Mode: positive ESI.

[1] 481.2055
weak, up to 20%: 89.0596 [C4H9O2+] 130.1752 169.0500 [C8H9O4+] 233.1516 [C13H22NaO2+] 285.2326 395.2047 [C19H32NaO7+ (loss of C3H2O3)] 427.8145 | strong, over 20%: 437.2149 [C21H34NaO8+ (loss of CO2)] 481.2043 [C22H34NaO10+ (precursor)]
Annotation: Likely formula C22H34O10 ([M+Na]+, ion C22H34NaO10+). Observed at 3.0 min.
Possible structures for C22H34O10 [M+Na]+ (probability): 0.35 CC1=CC(=O)CC(C)(C)C1CCC(C)OC1OC(COC(=O)CC(=O)O)C(O)C(O)C1O | 0.65 none of these

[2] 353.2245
weak, up to 20%: 190.0872 [C11H12NO2+] 230.1394 335.2103 353.2256 [C22H29N2O2+ (precursor)] | strong, over 20%: 162.1280 [C11H16N+] 244.1571 [C15H20N2O+•]
Annotation: Composition C22H29N2O2+; not identified further. Observed at 3.1 min.

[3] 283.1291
weak, up to 20%: 109.0395 [C5H5N2O+] 121.0399 [C6H5N2O+] 135.0556 167.0449 195.1125 [C10H15N2O2+ (loss of C3H4O3)] | strong, over 20%: 139.0505 [C6H7N2O2+] 177.1026 [C10H13N2O+] 223.1082 [C11H15N2O3+ (loss of C2H4O2)] 237.1236 [C12H17N2O3+ (loss of CH2O2)] 283.1284 [C13H19N2O5+ (precursor)]
Annotation: Likely formula C13H18N2O5 ([M+H]+, ion C13H19N2O5+). Observed at 3.4 min.

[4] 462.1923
weak, up to 20%: 201.0547 [C12H9O3+] 257.0605 277.0849 462.1884 [C27H28NO6+ (precursor)] | strong, over 20%: 107.0494 [C7H7O+] 121.0649 [C8H9O+] 289.0859 [C19H13O3+] 295.0965 [C18H15O4+] 307.0958 [C19H15O4+] 432.1810 [C26H26NO5+ (loss of CH2O)]
Annotation: Likely formula C27H27NO6 ([M+H]+, ion C27H28NO6+). Class: 2-arylbenzofuran flavonoids. Observed at 3.5 min.
Possible structures for C27H27NO6 [M+H]+ (probability): 0.15 COc1cc(C=CC(=O)NCCc2ccc(O)cc2)cc2c1OC(c1ccc(O)cc1)C2CO (in silico) | 0.85 none of these

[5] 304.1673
weak, up to 20%: 287.1386 | strong, over 20%: 175.0157 [C6H8O4P+] 231.0782 [C10H16O4P+ (loss of C4H11N)]
Annotation: Likely formula C14H23O4P ([M+NH4]+, ion C14H27NO4P+). Observed at 3.9 min.
Possible structures for C14H23O4P [M+NH4]+ (probability): 0.10 dibutyl phenyl phosphate, CCCCOP(=O)(OCCCC)Oc1ccccc1 | 0.09 (2,4-ditert-butylphenyl) dihydrogen phosphate, CC(C)(C)c1ccc(OP(=O)(O)O)c(C(C)(C)C)c1 | 0.05 (3,5-ditert-butylphenyl) dihydrogen phosphate, CC(C)(C)c1cc(OP(=O)(O)O)cc(C(C)(C)C)c1 | 0.76 none of these

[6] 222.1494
weak, up to 20%: 222.1492 [C13H20NO2+ (precursor)] | strong, over 20%: 121.0887 [C8H11N+•] 176.1436 [C12H18N+ (loss of CH2O2)]
Annotation: Composition C13H20NO2+; not identified further. Class: Carboxylic acids and derivatives. Observed at 4.5 min.

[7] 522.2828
weak, up to 20%: 81.0701 [C6H9+] 83.0855 [C6H11+] 88.0393 93.0698 95.0854 [C7H11+] 97.1012 109.1011 [C8H13+] 121.1009 133.1010 | strong, over 20%: 337.2736 [C21H37O3+]
Annotation: Composition C24H45NO9P+; not identified further. Observed at 5.0 min.

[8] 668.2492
weak, up to 20%: 104.1073 199.0758 [C13H11O2+] 231.0805 [C17H11O+] 259.0760 [C18H11O2+] 263.1070 [C18H15O2+] | strong, over 20%: 137.0599 [C8H9O2+] 147.0445 [C9H7O2+] 161.0602 [C10H9O2+] 291.1007 [C19H15O3+] 323.1273 [C20H19O4+]
Annotation: Likely formula C38H34O10 ([M+NH4]+, ion C38H38NO10+). Class: 2-arylbenzofuran flavonoids. Observed at 5.0 min.
Possible structures for C38H34O10 [M+NH4]+ (probability): 0.16 COc1cc(C2Oc3c(OC)cc(C=CCOC(=O)C=Cc4ccc(O)cc4)cc3C2COC(=O)C=Cc2ccc(O)cc2)ccc1O (in silico) | 0.03 COc1cc(C2Oc3c(ccc(C=CCOC(=O)C=Cc4ccc(O)cc4)c3OC)C2COC(=O)C=Cc2ccc(O)cc2)ccc1O (in silico) | 0.81 none of these

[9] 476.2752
weak, up to 20%: 107.0856 120.9661 123.1170 125.0962 176.9923 [C3H7NaO5P+] 195.0039 [C3H9NaO6P+] | strong, over 20%: 313.2734 [C19H37O3+] 415.2225 [C19H37NaO6P+ (loss of C2H7NO)] 433.2328 [C19H39NaO7P+ (loss of C2H5N)] 476.2749 [C21H44NNaO7P+ (precursor)]
Annotation: Lipid LPE 16:0 (C21H44NO7P, [M+Na]+), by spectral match. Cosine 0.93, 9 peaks. Observed at 5.1 min.

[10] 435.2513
weak, up to 20%: 93.0699 [C7H9+] 109.1013 [C8H13+] 123.1168 [C9H15+] 245.2265 [C18H29+] | strong, over 20%: 81.0701 [C6H9+] 95.0856 [C7H11+] 98.9842 [H4O4P+] 155.0105 [C3H8O5P+] 263.2374 [C18H31O+] 337.2738 [C21H37O3+ (loss of H3PO4)]
Annotation: Likely formula C21H39O7P ([M+H]+, ion C21H40O7P+). Class: Glycerophospholipids. Observed at 5.2 min.

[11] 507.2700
weak, up to 20%: 95.0856 [C7H11+] 119.0854 [C9H11+] 124.8914 371.1650 415.2220 [C19H37NaO6P+ (loss of C3H8O3)] 489.2560 | strong, over 20%: 176.9930 [C3H7NaO5P+] 195.0029 [C3H9NaO6P+] 313.2730 [C19H37O3+] 507.2697 [C22H45NaO9P+ (precursor)]
Annotation: [M+Na]+ of LPG 16:0, C22H45O9P. Observed at 5.2 min.

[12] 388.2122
weak, up to 20%: 199.0964 [C10H15O4+] 212.0105 223.0963 [C12H15O4+] 241.1072 | strong, over 20%: 105.0336 [C7H5O+] 163.0754 [C10H11O2+]
Annotation: Composition C22H30NO5+; not identified further. Observed at 5.3 min.

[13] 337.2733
weak, up to 20%: 79.0545 [C6H7+] 83.0857 [C6H11+] 93.0700 [C7H9+] 97.1013 [C7H13+] 121.1013 [C9H13+] 123.1168 [C9H15+] | strong, over 20%: 81.0701 [C6H9+] 95.0856 [C7H11+] 109.1013 [C8H13+] 337.2737 [C21H37O3+ (precursor)]
Annotation: Composition C21H37O3+; not identified further. Observed at 5.3 min.

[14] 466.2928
weak, up to 20%: 81.0701 [C6H9+] 83.0857 [C6H11+] 95.0856 [C7H11+] 97.1013 [C7H13+] 109.1013 [C8H13+] 112.9999 [CH6O4P+] 121.1012 169.0262 [C4H10O5P+] 263.2370 | strong, over 20%: 337.2737 [C21H37O3+]
Annotation: Composition C22H45NO7P+; not identified further. Observed at 5.3 min.

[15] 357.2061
weak, up to 20%: 136.1120 195.1019 [C11H15O3+] 210.1125 357.2058 [C22H29O4+ (precursor)] | strong, over 20%: 177.0911 [C11H13O2+] 179.1070 [C11H15O2+] 228.1233 273.1120 [C16H17O4+ (loss of C6H12)] 300.1354 [C18H20O4+•] 315.1585 [C19H23O4+ (loss of C3H6)]
Annotation: Composition C22H29O4+; not identified further. Observed at 5.4 min.

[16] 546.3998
weak, up to 20%: 403.2319 [C20H35O8+] | strong, over 20%: 85.1013 [C6H13+] 89.0597 104.1071 121.0648 [C8H9O+] 133.0860 165.0911 [C10H13O2+] 247.2057 [C17H27O+] 291.2312 [C19H31O2+] 529.3732 [C29H53O8+ (loss of NH3)]
Annotation: Composition C29H56NO8+; not identified further. Observed at 5.4 min.

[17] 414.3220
weak, up to 20%: 93.0700 [C7H9+] 147.0805 [C10H11O+] 209.1176 [C12H17O3+] 397.2956 [C23H41O5+ (loss of NH3)] | strong, over 20%: 85.1015 [C6H13+] 89.0597 121.0649 [C8H9O+] 133.0860 165.0913 [C10H13O2+] 271.1537 [C14H23O5+]
Annotation: Composition C23H44NO5+; not identified further. Observed at 5.4 min.

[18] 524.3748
weak, up to 20%: 81.0702 [C6H9+] 86.0966 [C5H12N+] 123.1169 [C9H15+] 124.9999 [C2H6O4P+] 138.1283 335.1952 506.3629 [C26H53NO6P+ (loss of H2O)] | strong, over 20%: 104.1070 [C5H14NO+] 184.0734 [C5H15NO4P+] 524.3724 [C26H55NO7P+ (precursor)]
Annotation: Composition C26H55NO7P+; not identified further. Observed at 5.4 min.

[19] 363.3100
weak, up to 20%: 85.1013 [C6H13+] 90.9767 107.0705 [C4H11O3+] 149.0240 151.0964 158.9641 177.1118 195.1230 [C8H19O5+] | strong, over 20%: 89.0598 133.0860
Annotation: Composition C20H43O5+; not identified further. Observed at 5.5 min.

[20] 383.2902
weak, up to 20%: 121.1013 [C9H13+] 134.0963 [C9H12N+] 148.1125 [C10H14N+] 149.0963 [C10H13O+] 166.1228 [C10H16NO+] 176.1072 [C11H14NO+] 324.2528 [C19H34NO3+ (loss of C2H5NO)] | strong, over 20%: 167.1070 [C10H15O2+] 194.1177 [C11H16NO2+] 212.1284 [C11H18NO3+]
Annotation: Composition C21H39N2O4+; not identified further. May be an in-source fragment. Observed at 5.5 min.

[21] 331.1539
strong, over 20%: 153.0546 [C8H9O3+] 239.1066 [C16H15O2+ (loss of C3H8O3)] 270.1250 [C17H18O3+•] 271.0961 [C16H15O4+ (loss of C3H8O)] 274.0834 [C15H14O5+•] 285.1482 [C18H21O3+ (loss of CH2O2)] 288.0987 [C16H16O5+•] 289.1065 [C16H17O5+ (loss of C3H6)] 298.1189 [C18H18O4+•] 313.1428 [C19H21O4+ (loss of H2O)]
Annotation: Composition C19H23O5+; not identified further. Observed at 5.8 min.

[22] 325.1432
weak, up to 20%: 241.0861 [C15H13O3+ (loss of C5H8O)] 268.1092 282.1246 283.1321 [C18H19O3+ (loss of C2H2O)] 297.1821 | strong, over 20%: 297.1480 [C19H21O3+ (loss of CO)] 325.1437 [C20H21O4+ (precursor)]
Annotation: Composition C20H21O4+; not identified further. Observed at 5.8 min.

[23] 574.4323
weak, up to 20%: 169.0870 [C9H13O3+] 223.0604 [C11H11O5+] 259.0813 [C11H15O7+] 297.1313 315.1413 | strong, over 20%: 151.0753 [C9H11O2+] 169.0494 [C8H9O4+] 195.0656 [C10H11O4+] 197.0811 [C10H13O4+] 241.0709 [C11H13O6+]
Annotation: Likely formula C31H56O8 ([M+NH4]+, ion C31H60NO8+). Observed at 5.8 min.

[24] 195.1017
weak, up to 20%: 89.0598 107.0856 [C8H11+ (loss of C3H4O3)] 117.0700 [C9H9+ (loss of C2H6O3)] 119.0855 [C9H11+ (loss of C2H4O3)] 163.0757 [C10H11O2+ (loss of CH4O)] | strong, over 20%: 135.0804 [C9H11O+ (loss of C2H4O2)] 149.0963 [C10H13O+ (loss of CH2O2)] 167.1068 [C10H15O2+ (loss of CO)] 177.0912 [C11H13O2+ (loss of H2O)] 195.1021 [C11H15O3+ (precursor)]
Annotation: Composition C11H15O3+; not identified further. Observed at 6.0 min.

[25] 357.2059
weak, up to 20%: 135.0810 [C9H11O+] 219.1384 [C14H19O2+] 285.1147 299.1284 [C18H19O4+ (loss of C4H10)] 357.2036 [C22H29O4+ (precursor)] | strong, over 20%: 149.0961 [C10H13O+] 177.0914 [C11H13O2+] 195.1018 [C11H15O3+] 300.1348 [C18H20O4+•] 315.1595 [C19H23O4+ (loss of C3H6)]
Annotation: Composition C22H29O4+; not identified further. Observed at 6.6 min.

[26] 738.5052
weak, up to 20%: 81.0701 [C6H9+] 95.0855 [C7H11+] 109.1012 [C8H13+] 145.9977 [C2H6NNaO3P+] | strong, over 20%: 120.9662 164.0084 [C2H8NNaO4P+] 575.5042 [C37H67O4+] 597.4859 695.4628 [C37H69NaO8P+ (loss of C2H5N)] 738.5049 [C39H74NNaO8P+ (precursor)]
Annotation: Likely formula C39H74NO8P ([M+Na]+, ion C39H74NNaO8P+). Observed at 7.7 min.

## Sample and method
Organism: Zea mays, Bacillus subtilis
Mass spectrometer: Q-Exactive
Preparation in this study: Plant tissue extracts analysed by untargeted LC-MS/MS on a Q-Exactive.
Material: root
Time: time point T4
Data set: Corn Time Laps II
